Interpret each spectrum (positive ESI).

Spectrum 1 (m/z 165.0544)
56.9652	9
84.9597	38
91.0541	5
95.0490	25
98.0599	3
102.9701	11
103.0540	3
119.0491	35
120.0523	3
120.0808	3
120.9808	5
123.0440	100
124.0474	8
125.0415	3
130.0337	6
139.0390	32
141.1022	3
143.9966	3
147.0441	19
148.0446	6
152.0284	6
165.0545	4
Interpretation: Composition C9H9O3+; not identified further. tR 22 s.
Assigned peaks: 91.0541 C7H7+ (loss of C2H2O3); 95.0490 C6H7O+ (loss of C3H2O2); 119.0491 C8H7O+ (loss of CH2O2); 123.0440 C7H7O2+ (loss of C2H2O); 139.0390 C7H7O3+ (loss of C2H2); 147.0441 C9H7O2+ (loss of H2O); 165.0545 C9H9O3+ precursor

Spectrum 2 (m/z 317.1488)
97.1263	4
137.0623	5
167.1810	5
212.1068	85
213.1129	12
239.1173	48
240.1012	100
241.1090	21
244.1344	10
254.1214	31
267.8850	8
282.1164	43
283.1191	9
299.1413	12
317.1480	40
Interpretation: Best ion formula, uncertain: C17H21N2O4+. tR 83 s.
Assigned peaks: 212.1068 C14H14NO+ (loss of C3H7NO3); 239.1173 C15H15N2O+ (loss of C2H6O3); 240.1012 C15H14NO2+ (loss of C2H7NO2); 241.1090 C15H15NO2+•; 244.1344 C15H18NO2+ (loss of C2H3NO2); 317.1480 C17H21N2O4+ precursor

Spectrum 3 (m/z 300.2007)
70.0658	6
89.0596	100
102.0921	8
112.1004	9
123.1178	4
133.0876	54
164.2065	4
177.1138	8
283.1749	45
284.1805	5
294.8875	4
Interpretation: Composition C12H30NO7+; not identified further. tR 87 s.
Assigned peaks: 89.0596 C4H9O2+; 283.1749 C12H27O7+ (loss of NH3)

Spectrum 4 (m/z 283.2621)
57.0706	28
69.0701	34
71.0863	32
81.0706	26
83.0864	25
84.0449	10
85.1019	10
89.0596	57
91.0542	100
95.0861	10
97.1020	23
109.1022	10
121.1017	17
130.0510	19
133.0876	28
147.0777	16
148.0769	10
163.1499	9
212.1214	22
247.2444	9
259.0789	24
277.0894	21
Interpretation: Composition C18H35O2+; not identified further. tR 90 s.
Assigned peaks: 57.0706 C4H9+; 69.0701 C5H9+; 71.0863 C5H11+; 81.0706 C6H9+; 83.0864 C6H11+; 85.1019 C6H13+ (loss of C12H22O2); 91.0542 C7H7+ (loss of C11H28O2); 95.0861 C7H11+ (loss of C11H24O2); 97.1020 C7H13+ (loss of C11H22O2); 121.1017 C9H13+ (loss of C9H22O2)

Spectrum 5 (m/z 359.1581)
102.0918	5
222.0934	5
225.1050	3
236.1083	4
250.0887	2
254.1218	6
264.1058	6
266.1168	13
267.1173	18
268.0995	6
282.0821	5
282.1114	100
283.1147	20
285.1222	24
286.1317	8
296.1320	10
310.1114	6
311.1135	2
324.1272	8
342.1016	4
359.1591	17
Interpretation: Unknown. tR 112 s.

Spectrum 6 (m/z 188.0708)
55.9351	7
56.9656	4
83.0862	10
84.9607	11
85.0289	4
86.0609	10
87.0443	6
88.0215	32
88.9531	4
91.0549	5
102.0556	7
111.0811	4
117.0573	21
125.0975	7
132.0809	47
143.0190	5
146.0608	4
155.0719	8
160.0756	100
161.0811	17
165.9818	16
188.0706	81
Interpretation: Composition C11H10NO2+; not identified further. tR 146 s.
Assigned peaks: 91.0549 C7H7+ (loss of C4H3NO2); 117.0573 C8H7N+•; 132.0809 C9H10N+ (loss of C2O2); 160.0756 C10H10NO+ (loss of CO); 188.0706 C11H10NO2+ precursor

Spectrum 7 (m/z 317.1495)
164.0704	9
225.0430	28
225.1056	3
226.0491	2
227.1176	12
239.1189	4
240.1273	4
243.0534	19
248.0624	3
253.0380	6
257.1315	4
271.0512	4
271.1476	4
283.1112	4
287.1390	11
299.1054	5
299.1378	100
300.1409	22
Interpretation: Likely formula C17H20N2O4 ([M+H]+, ion C17H21N2O4+). tR 209 s.
Assigned peaks: 164.0704 C9H10NO2+ (loss of C8H11NO2); 227.1176 C14H15N2O+ (loss of C3H6O3); 243.0534 C13H9NO4+•; 287.1390 C16H19N2O3+ (loss of CH2O); 299.1378 C17H19N2O3+ (loss of H2O)

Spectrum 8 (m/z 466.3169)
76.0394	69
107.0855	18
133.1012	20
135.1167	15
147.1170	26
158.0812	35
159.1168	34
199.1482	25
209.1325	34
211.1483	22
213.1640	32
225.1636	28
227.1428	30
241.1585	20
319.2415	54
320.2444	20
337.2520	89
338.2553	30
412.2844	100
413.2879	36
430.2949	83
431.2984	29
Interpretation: Composition C26H44NO6+; not identified further. tR 228 s.
Assigned peaks: 76.0394 C2H6NO2+; 107.0855 C8H11+; 133.1012 C10H13+; 135.1167 C10H15+; 147.1170 C11H15+; 158.0812 C7H12NO3+; 159.1168 C12H15+; 199.1482 C15H19+; 209.1325 C16H17+; 211.1483 C16H19+; 213.1640 C16H21+; 225.1636 C17H21+; 227.1428 C16H19O+; 241.1585 C17H21O+; 319.2415 C24H31+ (loss of C2H13NO6); 337.2520 C24H33O+ (loss of C2H11NO5); 412.2844 C26H38NO3+ (loss of 3 H2O); 430.2949 C26H40NO4+ (loss of 2 H2O)

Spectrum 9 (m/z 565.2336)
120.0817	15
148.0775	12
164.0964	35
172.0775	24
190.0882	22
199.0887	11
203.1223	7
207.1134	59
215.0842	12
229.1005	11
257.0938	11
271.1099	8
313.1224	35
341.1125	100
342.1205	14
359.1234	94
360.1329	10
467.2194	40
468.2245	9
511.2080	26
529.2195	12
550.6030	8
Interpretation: Best formula C32H31F3N2O4 as [M+H]+; not identified further. tR 245 s.
Assigned peaks: 120.0817 C5H11FNO+; 148.0775 C6H11FNO2+; 190.0882 C8H13FNO3+; 203.1223 C14H16F+; 257.0938 C11H14FN2O4+; 271.1099 C12H16FN2O4+; 511.2080 C30H30F3O4+ (loss of C2H2N2)

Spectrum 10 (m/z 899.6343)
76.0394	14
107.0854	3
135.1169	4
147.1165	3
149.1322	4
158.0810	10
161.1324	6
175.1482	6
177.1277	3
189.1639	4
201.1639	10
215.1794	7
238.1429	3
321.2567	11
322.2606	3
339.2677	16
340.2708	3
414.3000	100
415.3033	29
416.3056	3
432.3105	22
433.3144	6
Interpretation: Composition C52H87N2O10+; not identified further. tR 262 s.
Assigned peaks: 76.0394 C2H6NO2+; 158.0810 C7H12NO3+; 161.1324 C12H17+; 175.1482 C13H19+; 189.1639 C14H21+; 201.1639 C15H21+; 215.1794 C16H23+; 321.2567 C24H33+; 339.2677 C24H35O+; 414.3000 C26H40NO3+; 432.3105 C26H42NO4+
Structure candidates for C26H43NO5 [2M+H]+, most likely first: Glycoursodeoxycholic acid, CC(CCC(=O)NCC(=O)O)C1CCC2C3C(O)CC4CC(O)CCC4(C)C3CCC12C 30%; glycodeoxycholic acid, CC(CCC(=O)NCC(=O)O)C1CCC2C3CCC4CC(O)CCC4(C)C3CC(O)C12C 6%; Glycohyodeoxycholic acid, CC(CCC(=O)NCC(=O)O)C1CCC2C3CC(O)C4CC(O)CCC4(C)C3CCC12C 5%; none of these 59%

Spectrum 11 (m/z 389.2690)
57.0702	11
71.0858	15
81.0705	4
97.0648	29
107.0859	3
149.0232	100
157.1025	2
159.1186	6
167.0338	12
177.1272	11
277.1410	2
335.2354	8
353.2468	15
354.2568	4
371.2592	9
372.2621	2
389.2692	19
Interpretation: Composition C24H37O4+; not identified further. tR 271 s.
Assigned peaks: 57.0702 C4H9+; 71.0858 C5H11+; 97.0648 C6H9O+; 149.0232 C8H5O3+; 167.0338 C8H7O4+; 177.1272 C12H17O+; 335.2354 C24H31O+ (loss of 3 H2O); 353.2468 C24H33O2+ (loss of 2 H2O); 371.2592 C24H35O3+ (loss of H2O); 389.2692 C24H37O4+ precursor

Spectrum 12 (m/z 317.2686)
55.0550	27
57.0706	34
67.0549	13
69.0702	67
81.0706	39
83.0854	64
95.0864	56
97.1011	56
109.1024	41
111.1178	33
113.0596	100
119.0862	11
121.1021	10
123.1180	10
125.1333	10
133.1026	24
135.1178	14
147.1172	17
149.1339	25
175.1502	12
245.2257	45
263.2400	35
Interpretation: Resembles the [M+CH3OH+H]+ spectrum of Nephromopsic acid (CCCCCCCCCCCCCC1OC(=O)C(C)C1C(=O)O, m/z 359.2792); the precursor differs by -C2H2O. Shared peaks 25, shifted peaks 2. That gives C17H32O3 ([M+CH3OH+H]+). The formula is firmer than the structure. tR 277 s.
Assigned peaks: 55.0550 C4H7+; 57.0706 C4H9+; 67.0549 C5H7+; 69.0702 C5H9+; 81.0706 C6H9+; 83.0854 C6H11+; 95.0864 C7H11+; 97.1011 C7H13+; 113.0596 C6H9O2+; 119.0862 C9H11+ (loss of C9H26O4); 147.1172 C11H15+ (loss of C7H22O4); 245.2257 C18H29+ (loss of H8O4)

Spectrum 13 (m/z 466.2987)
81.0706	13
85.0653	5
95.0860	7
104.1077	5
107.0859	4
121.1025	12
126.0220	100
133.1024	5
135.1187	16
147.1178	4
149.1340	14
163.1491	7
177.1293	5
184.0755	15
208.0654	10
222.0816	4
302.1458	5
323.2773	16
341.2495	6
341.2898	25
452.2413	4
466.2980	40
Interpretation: Taurolithocholic acid, CC(CCC(=O)NCCS(=O)(=O)O)C1CCC2C3CCC4CC(O)CCC4(C)C3CCC12C or a close isomer (C26H45NO5S, [M+H-H2O]+). tR 282 s.
Assigned peaks: 81.0706 C6H9+; 85.0653 C5H9O+; 95.0860 C7H11+; 104.1077 C5H14NO+; 107.0859 C8H11+; 126.0220 C2H8NO3S+; 147.1178 C11H15+; 184.0755 C12H10NO+; 323.2773 C21H39S+ (loss of C5H5NO4); 466.2980 C26H44NO4S+ precursor
Structure candidates for C26H45NO5S [M+H-H2O]+, most likely first: Taurolithocholic acid, CC(CCC(=O)NCCS(=O)(=O)O)C1CCC2C3CCC4CC(O)CCC4(C)C3CCC12C 48%; CC(CCC(=O)NCCS(=O)(=O)O)C1CCC2C3CCC4CC(O)CCC4(C)C3CC(C)C12 3%; none of these 49%

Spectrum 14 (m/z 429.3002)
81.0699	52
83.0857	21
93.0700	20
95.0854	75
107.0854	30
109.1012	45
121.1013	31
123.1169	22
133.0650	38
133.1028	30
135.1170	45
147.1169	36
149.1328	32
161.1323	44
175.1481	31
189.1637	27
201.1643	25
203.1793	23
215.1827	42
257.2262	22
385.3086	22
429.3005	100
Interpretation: Level 3: related to the [M+H-2H2O]+ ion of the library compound, CC(CC(O)C(=O)O)C1CCC2C3C(O)CC4CC(O)CCC4(C)C3CCC12C, with +C3H4O (+56.0262 Da). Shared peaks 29, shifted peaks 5. That gives C27H41O4+. The scaffold is a hypothesis. tR 292 s.
Assigned peaks: 95.0854 C7H11+; 107.0854 C8H11+; 109.1012 C8H13+; 121.1013 C9H13+; 123.1169 C9H15+; 135.1170 C10H15+; 147.1169 C11H15+; 149.1328 C11H17+; 161.1323 C12H17+; 175.1481 C13H19+; 189.1637 C14H21+; 201.1643 C15H21+; 203.1793 C15H23+; 257.2262 C19H29+ (loss of C8H12O4); 429.3005 C27H41O4+ precursor

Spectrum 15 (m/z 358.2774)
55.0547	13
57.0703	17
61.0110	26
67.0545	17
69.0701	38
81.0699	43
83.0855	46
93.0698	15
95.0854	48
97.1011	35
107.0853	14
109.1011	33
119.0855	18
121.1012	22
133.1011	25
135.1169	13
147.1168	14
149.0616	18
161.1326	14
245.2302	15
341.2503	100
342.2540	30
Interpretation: Formula only (level 4): C20H39NO2S, [M+H]+. tR 298 s.
Assigned peaks: 55.0547 C4H7+; 57.0703 C4H9+; 61.0110 C2H5S+; 67.0545 C5H7+; 69.0701 C5H9+; 81.0699 C6H9+; 83.0855 C6H11+; 93.0698 C7H9+; 95.0854 C7H11+; 97.1011 C7H13+; 107.0853 C8H11+; 109.1011 C8H13+; 119.0855 C9H11+; 121.1012 C9H13+; 133.1011 C10H13+; 135.1169 C10H15+; 147.1168 C11H15+; 161.1326 C12H17+ (loss of C8H23NO2S); 245.2302 C15H33S+ (loss of C5H7NO2); 341.2503 C20H37O2S+ (loss of NH3)

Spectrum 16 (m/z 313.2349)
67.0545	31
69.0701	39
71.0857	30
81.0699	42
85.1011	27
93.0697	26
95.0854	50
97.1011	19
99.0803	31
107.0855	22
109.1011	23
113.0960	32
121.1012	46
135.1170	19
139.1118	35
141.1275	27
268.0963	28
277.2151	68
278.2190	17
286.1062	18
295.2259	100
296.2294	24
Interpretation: Composition C18H33O4+; not identified further. tR 299 s.
Assigned peaks: 67.0545 C5H7+; 69.0701 C5H9+; 71.0857 C5H11+; 81.0699 C6H9+; 85.1011 C6H13+; 93.0697 C7H9+; 95.0854 C7H11+; 97.1011 C7H13+; 99.0803 C6H11O+; 107.0855 C8H11+; 109.1011 C8H13+; 113.0960 C7H13O+; 121.1012 C9H13+ (loss of C9H20O4); 135.1170 C10H15+ (loss of C8H18O4); 139.1118 C9H15O+ (loss of C9H18O3); 141.1275 C9H17O+ (loss of C9H16O3); 277.2151 C18H29O2+ (loss of 2 H2O); 295.2259 C18H31O3+ (loss of H2O)

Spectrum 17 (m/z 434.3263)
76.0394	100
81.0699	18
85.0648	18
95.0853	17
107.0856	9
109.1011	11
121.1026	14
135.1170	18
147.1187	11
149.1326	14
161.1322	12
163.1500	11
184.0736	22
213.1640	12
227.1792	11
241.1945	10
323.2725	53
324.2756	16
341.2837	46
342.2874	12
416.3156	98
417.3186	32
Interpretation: [M+H]+ of Glycolithocholic acid (C26H43NO4); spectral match. CC(CCC(=O)NCC(=O)O)C1CCC2C3CCC4CC(O)CCC4(C)C3CCC12C. tR 299 s.
Assigned peaks: 76.0394 C2H6NO2+; 81.0699 C6H9+; 85.0648 C5H9O+; 95.0853 C7H11+; 107.0856 C8H11+; 109.1011 C8H13+; 135.1170 C10H15+; 149.1326 C11H17+; 161.1322 C12H17+; 213.1640 C16H21+; 227.1792 C17H23+; 241.1945 C18H25+ (loss of C8H19NO4); 323.2725 C24H35+ (loss of C2H9NO4); 341.2837 C24H37O+ (loss of C2H7NO3); 416.3156 C26H42NO3+ (loss of H2O)

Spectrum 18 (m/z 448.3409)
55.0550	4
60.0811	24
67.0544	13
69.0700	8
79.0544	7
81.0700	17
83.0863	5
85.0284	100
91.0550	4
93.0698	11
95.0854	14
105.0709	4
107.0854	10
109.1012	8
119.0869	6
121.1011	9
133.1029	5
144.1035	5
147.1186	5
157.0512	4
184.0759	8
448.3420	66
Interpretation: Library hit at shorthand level: CAR 20:4 | C27H45NO4 | [M+H]+. tR 300 s.
Assigned peaks: 55.0550 C4H7+; 60.0811 C3H10N+; 67.0544 C5H7+; 69.0700 C5H9+; 79.0544 C6H7+; 81.0700 C6H9+; 83.0863 C6H11+; 85.0284 C4H5O2+; 91.0550 C7H7+; 93.0698 C7H9+; 95.0854 C7H11+; 107.0854 C8H11+; 109.1012 C8H13+; 121.1011 C9H13+; 448.3420 C27H46NO4+ precursor

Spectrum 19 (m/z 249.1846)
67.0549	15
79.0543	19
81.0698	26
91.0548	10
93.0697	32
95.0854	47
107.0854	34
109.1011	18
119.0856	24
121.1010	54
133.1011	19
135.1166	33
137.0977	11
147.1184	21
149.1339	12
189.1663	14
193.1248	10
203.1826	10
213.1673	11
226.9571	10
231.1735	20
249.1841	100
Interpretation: Composition C16H25O2+; not identified further. tR 315 s.
Assigned peaks: 67.0549 C5H7+ (loss of C11H18O2); 79.0543 C6H7+ (loss of C10H18O2); 81.0698 C6H9+ (loss of C10H16O2); 91.0548 C7H7+ (loss of C9H18O2); 93.0697 C7H9+ (loss of C9H16O2); 95.0854 C7H11+ (loss of C9H14O2); 107.0854 C8H11+ (loss of C8H14O2); 109.1011 C8H13+ (loss of C8H12O2); 119.0856 C9H11+ (loss of C7H14O2); 121.1010 C9H13+ (loss of C7H12O2); 133.1011 C10H13+ (loss of C6H12O2); 135.1166 C10H15+ (loss of C6H10O2); 231.1735 C16H23O+ (loss of H2O); 249.1841 C16H25O2+ precursor

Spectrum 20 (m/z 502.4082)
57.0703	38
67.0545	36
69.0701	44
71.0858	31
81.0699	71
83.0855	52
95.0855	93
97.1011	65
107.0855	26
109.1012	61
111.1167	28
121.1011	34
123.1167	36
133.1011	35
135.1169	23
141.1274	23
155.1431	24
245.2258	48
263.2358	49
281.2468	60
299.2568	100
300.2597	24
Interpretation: Likely formula C28H52O6 ([M+NH4]+, ion C28H56NO6+). tR 327 s.
Assigned peaks: 57.0703 C4H9+; 67.0545 C5H7+; 69.0701 C5H9+; 71.0858 C5H11+; 81.0699 C6H9+; 83.0855 C6H11+; 95.0855 C7H11+; 97.1011 C7H13+; 107.0855 C8H11+; 109.1012 C8H13+; 111.1167 C8H15+; 121.1011 C9H13+; 123.1167 C9H15+; 133.1011 C10H13+; 135.1169 C10H15+; 141.1274 C9H17O+; 155.1431 C10H19O+; 245.2258 C18H29+; 263.2358 C18H31O+; 281.2468 C18H33O2+; 299.2568 C18H35O3+

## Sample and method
Organism: Homo sapiens
Acquired on: Q Exactive
Preparation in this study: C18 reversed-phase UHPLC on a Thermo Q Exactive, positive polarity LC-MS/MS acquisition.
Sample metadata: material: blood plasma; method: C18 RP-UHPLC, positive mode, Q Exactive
Title: ONR HumanStudy
Tags: Sleep
Accession: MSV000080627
